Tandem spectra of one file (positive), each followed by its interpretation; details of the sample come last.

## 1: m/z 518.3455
# M [5–30 %]
107.087 [C8H11+], 135.117 [C10H15+], 161.097 [C11H13O+], 175.148 [C13H19+], 185.133 [C14H17+], 219.140 [C14H19O2+], 221.150, 233.151 [C15H21O2+], 245.077, 311.128, 339.124, 349.103, 381.132, 382.138, 399.141, 411.286 [C27H39O3+], 419.289 [C29H39O2+ loss of CH9NO4], 425.272 [C27H37O4+ loss of C3H11NO2], 437.307 [C29H41O3+ loss of CH7NO3], 441.300 [C28H41O4+ loss of C2H7NO2], 447.286 [C30H39O3+ loss of H9NO3], 451.290, 455.316 [C29H43O4+ loss of CH5NO2], 466.299 [C29H40NO4+ loss of CH8O2], 467.316, 482.292, 484.306 [C29H42NO5+ loss of CH6O], 499.303, 499.330, 500.316, 502.325
# S [> 30 %]
277.107 [C15H17O5+], 465.303 [C30H41O4+ loss of 2 H2O + NH3], 483.308 [C30H43O5+ loss of H2O + NH3], 501.320 [C30H45O6+ loss of NH3], 518.349 [C30H48NO6+ precursor]
Annotation: Ion C30H48NO6+, likely [M+NH4]+ of C30H44O6; structure open. Estimated probability 0.90. Observed at 315 s.

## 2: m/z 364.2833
# W [≤ 5 %]
233.149, 235.169 [C15H23O2+], 251.174, 259.176, 273.189, 347.288
# M [5–30 %]
95.084 [C7H11+], 107.083 [C8H11+], 109.098, 123.115 [C9H15+], 135.117 [C10H15+], 143.106 [C8H15O2+], 149.137, 159.112, 175.145, 181.120 [C11H17O2+], 187.147 [C14H19+], 201.159, 269.185, 311.230, 315.198, 329.207, 330.254, 347.218, 347.253 [C22H35O3+ loss of NH3], 348.267
# S [> 30 %]
329.247 [C22H33O2+ loss of H2O + NH3]
Annotation: Ion formula C22H38NO3+; adduct and structure open. Estimated probability 0.97. Observed at 327 s.

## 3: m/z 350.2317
# W [≤ 5 %]
163.074 [C10H11O2+], 183.063 [C9H11O4+], 299.193, 316.197, 334.239, 350.232 [C20H32NO4+ precursor]
# M [5–30 %]
177.052, 270.191, 287.198 [C19H27O2+ loss of CH5NO2], 297.182 [C20H25O2+ loss of 2 H2O + NH3], 298.188, 315.192 [C20H27O3+ loss of H2O + NH3], 334.209
# S [> 30 %]
333.203 [C20H29O4+ loss of NH3]
Annotation: Ion C20H32NO4+, likely [M+NH4]+ of C20H28O4; structure open. Estimated probability 0.95. Observed at 230 s.

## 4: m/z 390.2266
# W [≤ 5 %]
121.100, 217.084 [C13H13O3+], 374.203
# M [5–30 %]
149.131, 161.058 [C10H9O2+], 177.054 [C10H9O3+], 191.069 [C11H11O3+], 203.069 [C12H11O3+], 269.152 [C18H21O2+], 285.184 [C19H25O2+], 295.168 [C20H23O2+ loss of C2H9NO3], 314.182, 373.199 [C22H29O5+ loss of NH3], 373.269
# S [> 30 %]
313.179 [C20H25O3+ loss of C2H7NO2]
Annotation: Ion C22H32NO5+, likely [M+NH4]+ of C22H28O5; structure open. Estimated probability 0.97. Observed at 319 s.

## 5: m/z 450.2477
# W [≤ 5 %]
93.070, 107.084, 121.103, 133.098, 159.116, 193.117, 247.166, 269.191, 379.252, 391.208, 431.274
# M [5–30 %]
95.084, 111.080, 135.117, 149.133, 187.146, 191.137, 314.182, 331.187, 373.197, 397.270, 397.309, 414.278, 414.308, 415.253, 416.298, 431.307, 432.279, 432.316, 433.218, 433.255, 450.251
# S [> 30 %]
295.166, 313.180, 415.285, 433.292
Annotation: No annotation. Observed at 226 s.

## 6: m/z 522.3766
# W [≤ 5 %]
123.080 [C8H11O+], 161.129, 411.282
# M [5–30 %]
109.100 [C8H13+], 125.095 [C8H13O+], 135.117 [C10H15+], 139.075 [C8H11O2+], 143.107 [C8H15O2+], 149.133, 151.073, 165.088, 177.125 [C12H17O+], 177.164, 181.119, 187.141, 191.105 [C12H15O2+], 199.124, 201.162 [C15H21+], 205.118, 205.158 [C14H21O+], 207.136 [C13H19O2+], 247.166 [C16H23O2+], 345.241 [C22H33O3+], 451.315 [C30H43O3+ loss of H9NO3], 453.331, 459.343 [C29H47O4+ loss of CH5NO2], 470.325 [C29H44NO4+ loss of CH8O2], 472.352, 486.330, 488.343, 504.331, 522.374 [C30H52NO6+ precursor]
# S [> 30 %]
469.329 [C30H45O4+ loss of 2 H2O + NH3], 471.343, 487.340 [C30H47O5+ loss of H2O + NH3], 505.349 [C30H49O6+ loss of NH3]
Annotation: Ion C30H52NO6+, likely [M+NH4]+ of C30H48O6; structure open. Estimated probability 0.90. Observed at 243 s.

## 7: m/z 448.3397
# W [≤ 5 %]
133.101, 161.132, 167.107 [C10H15O2+], 187.147 [C14H19+], 189.130
# M [5–30 %]
185.119 [C10H17O3+], 195.138 [C12H19O2+], 205.157 [C14H21O+], 207.137 [C13H19O2+], 377.280 [C27H37O+ loss of H9NO3], 396.295, 412.289, 414.304, 430.298, 432.317, 448.339 [C27H46NO4+ precursor]
# S [> 30 %]
395.288, 413.301 [C27H41O3+ loss of H2O + NH3], 431.312 [C27H43O4+ loss of NH3]
Annotation: Ion C27H46NO4+, likely [M+NH4]+ of C27H42O4; structure open. Estimated probability 0.98. Observed at 308 s.

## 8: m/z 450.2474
# W [≤ 5 %]
95.085 [C7H11+], 121.097, 187.147 [C14H19+], 296.172 [C12H26NO7+], 391.208 [C22H31O6+ loss of C2H5NO], 432.276, 434.292
# M [5–30 %]
149.130, 295.165, 314.180, 331.186, 357.276, 373.198 [C22H29O5+ loss of C2H7NO2], 397.278, 397.303, 414.298, 415.279, 415.313, 432.317, 433.220 [C24H33O7+ loss of NH3], 433.294, 450.244 [C24H36NO7+ precursor]
# S [> 30 %]
313.178 [C20H25O3+]
Annotation: Ion formula C24H36NO7+; adduct and structure open. Estimated probability 0.99. Observed at 241 s.

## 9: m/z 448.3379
# W [≤ 5 %]
147.116 [C11H15+], 161.135, 163.113 [C11H15O+], 191.101, 191.145, 195.136 [C12H19O2+], 217.158 [C15H21O+], 219.176 [C15H23O+], 235.164, 385.270 [C25H37O3+ loss of C2H9NO], 432.247
# M [5–30 %]
109.101 [C8H13+], 121.102, 125.096 [C8H13O+], 175.148 [C13H19+], 205.157 [C14H21O+], 207.135, 293.151, 312.163, 355.264 [C24H35O2+ loss of C3H11NO2], 369.283, 371.184, 377.282 [C27H37O+ loss of H9NO3], 396.294, 411.281, 412.291, 414.305, 415.280, 429.294, 430.302, 431.233, 432.312 [C26H42NO4+ loss of CH4]
# S [> 30 %]
311.163, 395.294 [C27H39O2+ loss of 2 H2O + NH3], 413.301 [C27H41O3+ loss of H2O + NH3], 431.313 [C27H43O4+ loss of NH3]
Annotation: Ion C27H46NO4+, likely [M+NH4]+ of C27H42O4; structure open. Estimated probability 0.95. Observed at 254 s.

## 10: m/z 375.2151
# M [5–30 %]
119.083, 123.080 [C8H11O+], 123.117 [C9H15+], 135.120, 137.065, 137.132, 147.119, 149.131, 161.061 [C10H9O2+], 165.089 [C10H13O2+], 187.075 [C12H11O2+], 189.091 [C12H13O2+], 201.088, 203.105 [C13H15O2+], 215.106 [C14H15O2+], 219.101 [C13H15O3+], 227.108 [C15H15O2+], 241.118, 251.177 [C19H23+], 269.186, 273.186 [C18H25O2+], 281.188 [C20H25O+ loss of C2H6O4], 287.200 [C19H27O2+ loss of C3H4O3], 298.188, 299.204, 316.203, 329.209 [C21H29O3+ loss of CH2O2], 341.207, 341.240, 357.208 [C22H29O4+ loss of H2O], 357.242, 357.276, 359.188 [C21H27O5+ loss of CH4], 359.219
# S [> 30 %]
297.184 [C20H25O2+ loss of C2H6O3], 315.195 [C20H27O3+ loss of C2H4O2]
Annotation: Ion formula C22H31O5+; adduct and structure open. Another ion of the same compound would help confirm this. Estimated probability 0.91. Observed at 296 s.

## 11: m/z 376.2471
# W [≤ 5 %]
123.114, 137.095 [C9H13O+], 213.128 [C15H17O+], 229.122 [C15H17O2+], 241.160 [C17H21O+], 341.248
# M [5–30 %]
109.101 [C8H13+], 163.112 [C11H15O+], 189.089 [C12H13O2+], 203.104, 203.139, 215.142 [C15H19O+], 229.159 [C16H21O+], 239.142, 243.137 [C16H19O2+], 243.169, 257.152 [C17H21O2+], 271.202, 281.191 [C20H25O+ loss of C2H9NO3], 298.184, 300.203, 359.254
# S [> 30 %]
191.106 [C12H15O2+], 299.198 [C20H27O2+ loss of C2H7NO2]
Annotation: Ion C22H34NO4+, likely [M+NH4]+ of C22H30O4; structure open. Likely class: Prenol lipids. Estimated probability 0.97. Observed at 347 s.

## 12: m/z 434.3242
# W [≤ 5 %]
109.100 [C8H13+], 147.116 [C11H15+], 151.114, 161.133, 179.105 [C11H15O2+], 231.173 [C16H23O+], 341.247 [C23H33O2+ loss of C3H11NO2], 357.276 [C24H37O2+ loss of C2H7NO2], 381.322
# M [5–30 %]
121.103, 137.132, 147.045 [C9H7O2+], 149.132, 159.115 [C12H15+], 163.117, 163.148 [C12H19+], 173.131 [C13H17+], 175.147 [C13H19+], 187.149 [C14H19+], 189.162, 191.143 [C13H19O+], 193.122 [C12H17O2+], 201.164 [C15H21+], 205.160 [C14H21O+], 207.137 [C13H19O2+], 363.273, 398.282, 398.319, 400.288 [C25H38NO3+ loss of CH6O], 415.293, 415.314, 416.286, 418.300
# S [> 30 %]
381.276 [C26H37O2+ loss of 2 H2O + NH3], 399.289 [C26H39O3+ loss of H2O + NH3], 417.296 [C26H41O4+ loss of NH3]
Annotation: Ion C26H44NO4+, likely [M+NH4]+ of C26H40O4; structure open. Estimated probability 0.93. Observed at 281 s.
Ranked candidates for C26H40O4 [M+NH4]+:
CC=C1C(=O)C2C(CCC3(C)C(C(C)CCC(=O)O)CCC23)C2(C)CCC(O)CC12, p=0.11
CC1(C)C(=O)CCC2(C)C1CCC1(C)C2CCC2C(C(=O)CCC(=O)O)CCC21C (in silico), p=0.03
other, p=0.86

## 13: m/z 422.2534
# W [≤ 5 %]
161.060 [C10H9O2+], 405.297
# M [5–30 %]
123.116 [C9H15+], 149.133, 267.173, 269.153, 285.185 [C19H25O2+], 296.172, 314.182, 327.194 [C21H27O3+ loss of C2H9NO3], 346.208, 387.282, 405.227 [C23H33O6+ loss of NH3]
# S [> 30 %]
295.168 [C20H23O2+], 313.179 [C20H25O3+], 345.206 [C21H29O4+ loss of C2H7NO2]
Annotation: Ion C23H36NO6+, likely [M+NH4]+ of C23H32O6; structure open. Estimated probability 0.92. Observed at 294 s.

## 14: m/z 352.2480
# M [5–30 %]
93.069 [C7H9+], 107.082, 117.068 [C9H9+], 121.102, 145.100 [C11H13+], 147.081 [C10H11O+], 147.116 [C11H15+], 149.128, 155.083, 161.131, 175.147 [C13H19+], 189.162, 247.203 [C17H27O+], 261.189, 290.221, 316.232
# S [> 30 %]
95.085 [C7H11+], 109.104, 119.082, 123.118 [C9H15+], 157.102 [C12H13+], 187.108, 201.131, 243.213 [C18H27+], 257.193, 261.221 [C18H29O+ loss of C2H5NO3], 269.185, 270.195, 271.203 [C19H27O+ loss of CH7NO3], 289.213 [C19H29O2+ loss of CH5NO2], 316.266, 317.210 [C20H29O3+ loss of H2O + NH3], 317.243, 335.216, 335.260, 352.249 [C20H34NO4+ precursor]
Annotation: Ion formula C20H34NO4+; adduct and structure open. Estimated probability 0.97. Observed at 322 s.

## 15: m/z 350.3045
# W [≤ 5 %]
109.102 [C8H13+], 133.101, 149.133, 191.142 [C13H19O+], 201.162, 287.193, 350.307 [C22H40NO2+ precursor]
# M [5–30 %]
135.115 [C10H15+], 175.148 [C13H19+], 189.163, 297.254 [C22H33+ loss of 2 H2O + NH3], 315.229, 316.273, 333.203, 333.247, 333.279 [C22H37O2+ loss of NH3]
# S [> 30 %]
315.267 [C22H35O+ loss of H2O + NH3]
Annotation: Ion C22H40NO2+, likely [M+NH4]+ of C22H36O2; structure open. Likely class: Steroids and steroid derivatives. Estimated probability 0.93. Observed at 326 s.
Ranked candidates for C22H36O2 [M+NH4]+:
Ganaxolone, CC(=O)C1CCC2C3CCC4CC(C)(O)CCC4(C)C3CCC12C, p=0.19
CC(=O)C1(C)CCC2C3CCC4CC(O)CCC4(C)C3CCC21C, p=0.04
CC(=O)C1CCC2C1(C)CCC1C3(C)CCC(O)CC3CCC12C, p=0.04
CC(=O)C1C(C)CC2C3CCC4CC(O)CCC4(C)C3CCC21C, p=0.04
other, p=0.69

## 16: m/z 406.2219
# W [≤ 5 %]
233.080 [C13H13O4+], 255.173 [C18H23O+]
# M [5–30 %]
149.131, 283.170 [C19H23O2+], 293.155 [C20H21O2+], 301.176 [C19H25O3+], 311.160 [C20H23O3+ loss of C2H9NO3], 328.185, 330.176, 346.197 [C20H28NO4+ loss of C2H4O2], 353.248, 371.257, 389.267
# S [> 30 %]
329.172 [C20H25O4+ loss of C2H7NO2], 406.219 [C22H32NO6+ precursor]
Annotation: Ion formula C22H32NO6+; adduct and structure open. Estimated probability 0.99. Observed at 252 s.

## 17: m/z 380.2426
# W [≤ 5 %]
123.115 [C9H15+], 217.083, 257.191 [C18H25O+], 271.170 [C18H23O2+], 313.222, 328.204
# M [5–30 %]
137.133, 177.168, 189.055 [C11H9O3+], 207.066 [C11H11O4+], 221.084, 231.103, 267.178, 285.188 [C19H25O2+ loss of C2H9NO3], 295.170 [C20H23O2+ loss of CH11NO3], 299.199 [C20H27O2+ loss of CH7NO3], 303.199, 314.187, 318.216, 327.199 [C21H27O3+ loss of 2 H2O + NH3], 332.199, 346.210, 364.221
# S [> 30 %]
313.182 [C20H25O3+ loss of CH9NO2], 317.213 [C20H29O3+ loss of CH5NO2], 331.193 [C20H27O4+ loss of CH7NO], 345.209 [C21H29O4+ loss of H2O + NH3], 363.219 [C21H31O5+ loss of NH3]
Annotation: Ion C21H34NO5+, likely [M+NH4]+ of C21H30O5; structure open. Estimated probability 0.99. Observed at 289 s.

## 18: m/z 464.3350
# W [≤ 5 %]
133.101, 135.120, 145.097, 151.073 [C9H11O2+], 159.117 [C12H15+], 161.128, 175.149 [C13H19+], 181.120, 247.168 [C16H23O2+], 249.182 [C16H25O2+], 365.284 [C26H37O+ loss of CH9NO4], 376.197, 410.274, 428.324, 448.253
# M [5–30 %]
109.098, 189.160, 195.137 [C12H19O2+], 199.133 [C11H19O3+], 383.293 [C26H39O2+ loss of CH7NO3], 393.275 [C27H37O2+ loss of H9NO3], 401.263, 401.294, 412.291, 428.288, 430.305, 445.288, 446.301, 448.271, 448.307
# S [> 30 %]
411.288 [C27H39O3+ loss of 2 H2O + NH3], 429.297 [C27H41O4+ loss of H2O + NH3], 447.305 [C27H43O5+ loss of NH3]
Annotation: Ion C27H46NO5+, likely [M+NH4]+ of C27H42O5; structure open. Estimated probability 0.92. Observed at 226 s.
Ranked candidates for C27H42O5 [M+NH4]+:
CC(CCC(=O)O)C1CCC2(C)C3C(=O)CC4C(C)(C)C(O)CCC4(C)C3C(=O)CC12C, p=0.11
other, p=0.89

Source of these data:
Source: Euphorbia platyclada
Mass spectrometer: Maxis II q-TOF
Study design: Untargeted LC-MS/MS profiling of various Euphorbia species and plant parts (stems, trunks, pools) with QC and solvent blank runs. The design compares species, with no intervention.
Preparation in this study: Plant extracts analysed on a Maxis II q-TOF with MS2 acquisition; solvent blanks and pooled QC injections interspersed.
Project: Various plant parts
Repository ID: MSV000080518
